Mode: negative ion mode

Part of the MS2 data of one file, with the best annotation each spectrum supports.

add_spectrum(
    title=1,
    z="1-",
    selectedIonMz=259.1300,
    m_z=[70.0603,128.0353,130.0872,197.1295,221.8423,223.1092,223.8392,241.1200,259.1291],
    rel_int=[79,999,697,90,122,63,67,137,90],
    ann=["","C5H6NO3-","C6H12NO2-","C10H17N2O2- (CH2O3 lost)","","C11H15N2O3- (2 H2O lost)","","C11H17N2O4- (H2O lost)","C11H19N2O5- precursor"]
)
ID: Composition C11H19N2O5-; not identified further. Estimated probability 1.00.

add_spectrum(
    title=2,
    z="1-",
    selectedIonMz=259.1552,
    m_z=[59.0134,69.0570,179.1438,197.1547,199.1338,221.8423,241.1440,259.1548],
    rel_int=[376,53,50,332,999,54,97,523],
    ann=["C2H3O2-","","C12H19O- (CH4O4 lost)","C12H21O2- (CH2O3 lost)","C11H19O3- (C2H4O2 lost)","","C13H21O4- (H2O lost)","C13H23O5- precursor"]
)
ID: Composition C13H23O5-; not identified further. Estimated probability 1.00.

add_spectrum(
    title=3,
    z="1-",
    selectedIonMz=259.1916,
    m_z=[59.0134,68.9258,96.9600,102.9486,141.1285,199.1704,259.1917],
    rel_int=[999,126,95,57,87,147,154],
    ann=["C2H3O2-","","","","C9H17O-","C12H23O2- (C2H4O2 lost)","C14H27O4- precursor"]
)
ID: Composition C14H27O4-; not identified further. Estimated probability 1.00.

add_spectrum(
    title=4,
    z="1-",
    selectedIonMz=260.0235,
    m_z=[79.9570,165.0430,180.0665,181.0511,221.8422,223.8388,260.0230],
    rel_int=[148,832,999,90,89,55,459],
    ann=["","C8H7NO3-•","C9H10NO3- (SO3 lost)","C9H9O4- (HNO2S lost)","","","C9H10NO6S- precursor"]
)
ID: Ion C9H10NO6S-, likely [M-H]- of C9H11NO6S; structure open. Estimated probability 0.99.
Possible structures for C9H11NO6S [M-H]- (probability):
- 0.33 (4-acetamido-2-methoxyphenyl) hydrogen sulfate, COc1cc(NC(C)=O)ccc1OS(=O)(=O)O
- 0.67 something else

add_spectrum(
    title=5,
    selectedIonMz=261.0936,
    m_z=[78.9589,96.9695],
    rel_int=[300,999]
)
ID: Not annotated.

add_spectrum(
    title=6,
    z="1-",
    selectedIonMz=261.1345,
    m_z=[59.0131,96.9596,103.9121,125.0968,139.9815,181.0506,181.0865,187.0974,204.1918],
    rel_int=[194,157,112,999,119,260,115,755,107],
    ann=["C2H3O2-","","","C8H13O-","","C9H9O4- (C3H12O2 lost)","C10H13O3- (C2H8O3 lost)","C9H15O4- (C3H6O2 lost)",""]
)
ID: Composition C12H21O6-; not identified further. Class: Hydroxy acids and derivatives. Estimated probability 1.00.

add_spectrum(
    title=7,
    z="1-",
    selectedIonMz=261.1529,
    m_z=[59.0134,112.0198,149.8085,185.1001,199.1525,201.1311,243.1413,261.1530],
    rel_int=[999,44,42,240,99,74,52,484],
    ann=["C2H3O2-","","","C10H17OS- (C3H8O2 lost)","C12H23S- (CH2O3 lost)","C11H21OS- (C2H4O2 lost)","C13H23O2S- (H2O lost)","C13H25O3S- precursor"]
)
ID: Best ion formula, uncertain: C13H25O3S-. Estimated probability 0.74.

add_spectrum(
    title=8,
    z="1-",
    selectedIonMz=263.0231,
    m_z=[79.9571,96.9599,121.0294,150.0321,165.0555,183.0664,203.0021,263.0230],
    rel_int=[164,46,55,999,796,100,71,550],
    ann=["","HO4S-","C7H5O2-","C8H6O3-•","C9H9O3- (H2O4S lost)","C9H11O4- (SO3 lost)","C7H7O5S- (C2H4O2 lost)","C9H11O7S- precursor"]
)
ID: Ion C9H11O7S-, likely [M-H]- of C9H12O7S; structure open. Estimated probability 0.99.
Possible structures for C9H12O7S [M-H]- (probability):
- 0.14 COc1cc(C(O)COS(=O)(=O)O)ccc1O (in silico)
- 0.13 3-methoxy-4-hydroxyphenylglycol sulfate, COc1cc(C(CO)OS(=O)(=O)O)ccc1O
- 0.11 COc1cc(C(O)CO)ccc1OS(=O)(=O)O
- 0.62 something else

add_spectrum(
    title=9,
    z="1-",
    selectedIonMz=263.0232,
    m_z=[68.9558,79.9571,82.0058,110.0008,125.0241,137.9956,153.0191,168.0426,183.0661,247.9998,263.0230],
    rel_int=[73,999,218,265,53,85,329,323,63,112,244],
    ann=["","","C4H2O2-•","","C6H5O3-","","C7H5O4-","C8H8O4-•","C9H11O4- (SO3 lost)","C8H8O7S-•","C9H11O7S- precursor"]
)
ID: Ion C9H11O7S-, likely [M-H]- of C9H12O7S; structure open. Estimated probability 0.93.
Possible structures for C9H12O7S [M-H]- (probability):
- 0.11 (3,4,5-trimethoxyphenyl) hydrogen sulfate, COc1cc(OS(=O)(=O)O)cc(OC)c1OC (in silico)
- 0.89 something else

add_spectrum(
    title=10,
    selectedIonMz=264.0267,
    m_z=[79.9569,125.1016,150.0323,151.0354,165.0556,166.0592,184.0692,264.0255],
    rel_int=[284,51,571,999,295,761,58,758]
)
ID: Unknown.

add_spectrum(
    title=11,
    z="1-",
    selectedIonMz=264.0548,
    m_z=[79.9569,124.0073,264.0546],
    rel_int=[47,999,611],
    ann=["","C2H6NO3S-","C9H14NO6S- precursor"]
)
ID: Ion C9H14NO6S-, likely [M-H]- of C9H15NO6S; structure open. Class: Fatty Acyls. Estimated probability 0.97.

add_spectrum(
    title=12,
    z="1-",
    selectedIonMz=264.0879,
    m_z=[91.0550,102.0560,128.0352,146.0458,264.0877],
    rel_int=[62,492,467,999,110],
    ann=["C7H7-","C4H8NO2-","C5H6NO3-","C5H8NO4-","C13H14NO5- precursor"]
)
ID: N-Phenylacetylglutamic acid, O=C(O)CCC(NC(=O)Cc1ccccc1)C(=O)O; C13H15NO5, [M-H]-. No standard was run. Estimated probability 0.93.
Possible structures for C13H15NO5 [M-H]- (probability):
- 0.93 N-Phenylacetylglutamic acid, O=C(O)CCC(NC(=O)Cc1ccccc1)C(=O)O
- 0.07 something else

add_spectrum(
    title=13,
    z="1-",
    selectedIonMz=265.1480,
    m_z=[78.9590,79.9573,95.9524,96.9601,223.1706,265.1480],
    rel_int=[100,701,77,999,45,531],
    ann=["","","","HO4S-","","C12H25O4S- precursor"]
)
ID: [M-H]- of C12H26O4S: Dodecyl sulfate, CCCCCCCCCCCCOS(=O)(=O)O, or an isomer much like it. Class: Organic sulfuric acids and derivatives. Estimated probability 0.90.
Possible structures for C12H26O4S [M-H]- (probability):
- 0.90 Dodecyl sulfate, CCCCCCCCCCCCOS(=O)(=O)O
- 0.10 something else

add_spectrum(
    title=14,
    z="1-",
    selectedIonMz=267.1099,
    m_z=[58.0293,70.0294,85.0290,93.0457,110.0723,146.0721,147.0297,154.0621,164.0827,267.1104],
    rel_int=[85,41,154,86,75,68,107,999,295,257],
    ann=["C2H4NO-","C3H4NO-","","C5H5N2-","C5H8N3-","C8H8N3-","","C6H8N3O2-","C8H10N3O-","C11H15N4O4- precursor"]
)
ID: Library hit: N-Acetyl-L-carnosine; C11H16N4O4; [M-H]-; CC(=O)NCCC(=O)NC(Cc1cnc[nH]1)C(=O)O.

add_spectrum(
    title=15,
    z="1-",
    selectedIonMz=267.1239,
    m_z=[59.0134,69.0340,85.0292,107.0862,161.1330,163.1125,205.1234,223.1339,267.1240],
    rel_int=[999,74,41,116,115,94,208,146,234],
    ann=["C2H3O2-","C4H5O-","C4H5O2-","C8H11-","C12H17-","C11H15O-","C13H17O2- (CH2O3 lost)","C13H19O3- (CO2 lost)","C14H19O5- precursor"]
)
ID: Ion C14H19O5-, likely [M-H]- of C14H20O5; structure open. Estimated probability 0.94.

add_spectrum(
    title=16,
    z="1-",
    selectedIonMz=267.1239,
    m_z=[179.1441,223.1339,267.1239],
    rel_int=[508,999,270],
    ann=["C12H19O- (C2O4 lost)","C13H19O3- (CO2 lost)","C14H19O5- precursor"]
)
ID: Ion C14H19O5-, likely [M-H]- of C14H20O5; structure open. Estimated probability 0.95.
Possible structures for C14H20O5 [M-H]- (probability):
- 0.43 CCCCCc1oc(CCC(=O)O)c(C(=O)O)c1C
- 0.04 2-(2-carboxyethyl)-4,5-dipropylfuran-3-carboxylic acid, CCCc1oc(CCC(=O)O)c(C(=O)O)c1CCC
- 0.53 something else

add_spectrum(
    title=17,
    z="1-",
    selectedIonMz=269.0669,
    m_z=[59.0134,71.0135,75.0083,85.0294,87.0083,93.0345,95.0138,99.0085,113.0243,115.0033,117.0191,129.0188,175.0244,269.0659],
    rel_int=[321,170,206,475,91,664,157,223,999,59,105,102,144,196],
    ann=["C2H3O2-","C3H3O2-","C2H3O3-","C4H5O2-","C3H3O3-","C6H5O-","C5H3O2-","C4H3O3-","C5H5O3-","C4H3O4-","C4H5O4-","C5H5O4-","C6H7O6- (C6H6O lost)","C12H13O7- precursor"]
)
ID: [M-H]- of Phenyl glucuronide (C12H14O7); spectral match. O=C(O)C1OC(Oc2ccccc2)C(O)C(O)C1O Stereochemistry is not determined.

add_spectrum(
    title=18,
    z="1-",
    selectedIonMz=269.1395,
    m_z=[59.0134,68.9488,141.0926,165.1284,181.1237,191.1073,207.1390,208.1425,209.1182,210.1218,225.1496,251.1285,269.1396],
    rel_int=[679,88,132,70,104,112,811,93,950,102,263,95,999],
    ann=["C2H3O2-","","C8H13O2-","C11H17O-","C11H17O2- (C3H4O3 lost)","C12H15O2- (C2H6O3 lost)","C13H19O2- (CH2O3 lost)","","C12H17O3- (C2H4O2 lost)","","C13H21O3- (CO2 lost)","C14H19O4- (H2O lost)","C14H21O5- precursor"]
)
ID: Composition C14H21O5-; not identified further. Estimated probability 1.00.

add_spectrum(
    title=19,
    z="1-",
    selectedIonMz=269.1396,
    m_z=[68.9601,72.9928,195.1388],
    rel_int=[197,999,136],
    ann=["","C2HO3-","C12H19O2- (C2H2O3 lost)"]
)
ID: Ion C14H21O5-, likely [M-H]- of C14H22O5; structure open. Estimated probability 0.97.
Possible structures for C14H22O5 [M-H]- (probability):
- 0.50 O=C(O)C(O)C(C(=O)O)C12CCCCC1CCCC2
- 0.05 O=C(O)C(O)C(C(=O)O)C1CCCC2CCCCC21
- 0.45 something else

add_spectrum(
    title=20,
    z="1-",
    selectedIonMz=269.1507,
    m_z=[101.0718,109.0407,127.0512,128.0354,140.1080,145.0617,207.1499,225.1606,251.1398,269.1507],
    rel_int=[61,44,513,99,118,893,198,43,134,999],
    ann=["C4H9N2O-","C5H5N2O-","C5H7N2O2-","C5H6NO3-","C8H14NO-","C5H9N2O3-","C12H19N2O- (CH2O3 lost)","C12H21N2O2- (CO2 lost)","C13H19N2O3- (H2O lost)","C13H21N2O4- precursor"]
)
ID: Ion C13H21N2O4-, likely [M-H]- of C13H22N2O4; structure open. Class: Carboxylic acids and derivatives. Estimated probability 0.99.

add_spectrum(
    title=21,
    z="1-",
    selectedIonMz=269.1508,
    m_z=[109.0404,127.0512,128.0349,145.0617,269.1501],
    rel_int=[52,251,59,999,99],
    ann=["C5H5N2O-","C5H7N2O2-","C5H6NO3-","C5H9N2O3-","C13H21N2O4- precursor"]
)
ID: Ion C13H21N2O4-, likely [M-H]- of C13H22N2O4; structure open. Class: Carboxylic acids and derivatives. Estimated probability 0.96.

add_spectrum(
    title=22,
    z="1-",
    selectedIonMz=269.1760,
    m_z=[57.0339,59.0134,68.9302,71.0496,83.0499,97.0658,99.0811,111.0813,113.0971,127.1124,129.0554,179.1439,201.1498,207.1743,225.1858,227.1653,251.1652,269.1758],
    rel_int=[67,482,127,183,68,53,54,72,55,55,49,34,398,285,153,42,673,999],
    ann=["C3H5O-","C2H3O2-","","C4H7O-","C5H7O-","C6H9O-","C6H11O-","C7H11O-","C7H13O-","C8H15O-","C6H9O3-","C12H19O- (C3H6O3 lost)","C11H21O3- (C4H4O lost)","C14H23O- (CH2O3 lost)","C14H25O2- (CO2 lost)","C13H23O3- (C2H2O lost)","C15H23O3- (H2O lost)","C15H25O4- precursor"]
)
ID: Ion C15H25O4-, likely [M-H]- of C15H26O4; structure open. Estimated probability 0.93.

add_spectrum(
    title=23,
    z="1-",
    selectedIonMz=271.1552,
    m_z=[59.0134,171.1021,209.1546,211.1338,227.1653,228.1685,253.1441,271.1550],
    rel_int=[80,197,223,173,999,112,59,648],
    ann=["C2H3O2-","C9H15O3-","C13H21O2- (CH2O3 lost)","C12H19O3- (C2H4O2 lost)","C13H23O3- (CO2 lost)","","C14H21O4- (H2O lost)","C14H23O5- precursor"]
)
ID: Composition C14H23O5-; not identified further. Estimated probability 1.00.

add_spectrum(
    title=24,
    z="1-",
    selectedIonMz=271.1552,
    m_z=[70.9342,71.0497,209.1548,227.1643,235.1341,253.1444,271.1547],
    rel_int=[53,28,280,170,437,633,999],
    ann=["","C4H7O-","C13H21O2- (CH2O3 lost)","C13H23O3- (CO2 lost)","C14H19O3- (2 H2O lost)","C14H21O4- (H2O lost)","C14H23O5- precursor"]
)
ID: Ion C14H23O5-, likely [M-H]- of C14H24O5; structure open. Estimated probability 0.99.
Possible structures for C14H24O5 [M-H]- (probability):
- 0.12 O=C(O)CCCCCCCCCC(=O)CCC(=O)O (in silico)
- 0.04 4-(4-methyl-5-oxohexyl)heptanedioic acid, CC(=O)C(C)CCCC(CCC(=O)O)CCC(=O)O
- 0.84 something else

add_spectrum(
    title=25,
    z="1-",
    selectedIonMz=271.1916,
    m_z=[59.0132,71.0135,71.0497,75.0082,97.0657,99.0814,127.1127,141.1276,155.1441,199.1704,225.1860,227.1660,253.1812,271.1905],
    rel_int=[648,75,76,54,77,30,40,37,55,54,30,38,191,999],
    ann=["C2H3O2-","C3H3O2-","C4H7O-","C2H3O3-","C6H9O-","C6H11O-","C8H15O-","C9H17O-","C10H19O-","C12H23O2- (C3H4O2 lost)","C14H25O2- (CH2O2 lost)","C13H23O3- (C2H4O lost)","C15H25O3- (H2O lost)","C15H27O4- precursor"]
)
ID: Ion C15H27O4-, likely [M-H]- of C15H28O4; structure open. Estimated probability 0.93.

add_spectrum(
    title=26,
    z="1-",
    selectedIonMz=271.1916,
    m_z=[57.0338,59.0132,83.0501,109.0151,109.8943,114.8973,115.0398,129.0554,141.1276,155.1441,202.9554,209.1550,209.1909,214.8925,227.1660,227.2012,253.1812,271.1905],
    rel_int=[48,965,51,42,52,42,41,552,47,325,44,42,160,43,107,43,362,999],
    ann=["C3H5O-","C2H3O2-","C5H7O-","","","","C5H7O3-","C6H9O3-","C9H17O-","C10H19O-","","C13H21O2- (C2H6O2 lost)","C14H25O- (CH2O3 lost)","","C13H23O3- (C2H4O lost)","C14H27O2- (CO2 lost)","C15H25O3- (H2O lost)","C15H27O4- precursor"]
)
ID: Ion C15H27O4-, likely [M-H]- of C15H28O4; structure open. Class: Fatty Acyls. Estimated probability 0.98.

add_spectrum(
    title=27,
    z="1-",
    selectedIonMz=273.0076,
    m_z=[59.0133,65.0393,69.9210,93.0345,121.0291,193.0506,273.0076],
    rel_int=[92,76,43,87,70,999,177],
    ann=["C2H3O2-","C5H5-","","C6H5O-","C7H5O2-","C10H9O4- (SO3 lost)","C10H9O7S- precursor"]
)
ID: Ion C10H9O7S-, likely [M-H]- of C10H10O7S; structure open. Estimated probability 0.96.

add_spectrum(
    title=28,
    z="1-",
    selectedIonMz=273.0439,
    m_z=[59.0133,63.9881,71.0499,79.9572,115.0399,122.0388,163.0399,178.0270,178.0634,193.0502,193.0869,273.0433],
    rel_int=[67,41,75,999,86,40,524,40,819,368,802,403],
    ann=["C2H3O2-","","C4H7O-","","C5H7O3-","","C9H7O3-","","C10H10O3-•","C10H9O4- (CH4O2S lost)","C11H13O3- (SO3 lost)","C11H13O6S- precursor"]
)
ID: Ion C11H13O6S-, likely [M-H]- of C11H14O6S; structure open. Estimated probability 0.99.
Possible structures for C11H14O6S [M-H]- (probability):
- 0.33 (2,6-dimethoxy-4-prop-2-enylphenyl) hydrogen sulfate, C=CCc1cc(OC)c(OS(=O)(=O)O)c(OC)c1
- 0.67 something else

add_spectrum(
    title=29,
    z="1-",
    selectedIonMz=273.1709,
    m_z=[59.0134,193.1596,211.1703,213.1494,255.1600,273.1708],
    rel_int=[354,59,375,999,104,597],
    ann=["C2H3O2-","C13H21O- (CH4O4 lost)","C13H23O2- (CH2O3 lost)","C12H21O3- (C2H4O2 lost)","C14H23O4- (H2O lost)","C14H25O5- precursor"]
)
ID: Composition C14H25O5-; not identified further. Estimated probability 1.00.
